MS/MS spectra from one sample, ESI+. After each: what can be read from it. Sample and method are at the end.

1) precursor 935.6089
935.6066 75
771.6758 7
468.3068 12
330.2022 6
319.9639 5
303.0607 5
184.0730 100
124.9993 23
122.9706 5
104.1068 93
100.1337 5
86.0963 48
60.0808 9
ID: Fragment formulas: 468.3068 C22H47NO7P+, 184.0730 C5H15NO4P+, 124.9993 C2H6O4P+, 104.1068 C5H14NO+, 86.0963 C5H12N+, 60.0808 C3H10N+. Ion formula C44H93N2O14P2+; adduct and structure open. Class: Glycerophospholipids. tR 417 s.

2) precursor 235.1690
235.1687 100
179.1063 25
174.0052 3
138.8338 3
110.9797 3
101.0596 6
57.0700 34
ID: Peaks explained: 179.1063 C11H15O2+, 101.0596 C5H9O2+, 57.0700 C4H9+. C15H23O2+; most likely C15H22O2 as [M+H]+. No structure assigned. tR 446 s.
Possible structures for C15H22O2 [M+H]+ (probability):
3,5-Ditert-butyl-4-hydroxybenzaldehyde, CC(C)(C)c1cc(C=O)cc(C(C)(C)C)c1O, p=0.48
3,5-Di-tert-butylsalicylaldehyde, CC(C)(C)c1cc(C=O)c(O)c(C(C)(C)C)c1, p=0.09
2-methylpropyl 4-tert-butylbenzoate, CC(C)COC(=O)c1ccc(C(C)(C)C)cc1, p=0.03
none of these, p=0.40

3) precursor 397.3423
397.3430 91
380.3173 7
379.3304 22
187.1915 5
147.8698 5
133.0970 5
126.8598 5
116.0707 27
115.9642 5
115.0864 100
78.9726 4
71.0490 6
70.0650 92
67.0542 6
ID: Main product ions: 115.0864 C5H11N2O+, 70.0650 C4H8N+. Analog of FA 16:1 amide of ornithine; mass difference +28.0313, +C2H4. Likely C23H44N2O3, observed as [M+H]+. Suggests C2H4 more (chain two carbons longer, or two methyls). The scaffold is a hypothesis. tR 421 s.

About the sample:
Sample origin: Mus musculus
Mass spectrometer: Q Exactive
Project: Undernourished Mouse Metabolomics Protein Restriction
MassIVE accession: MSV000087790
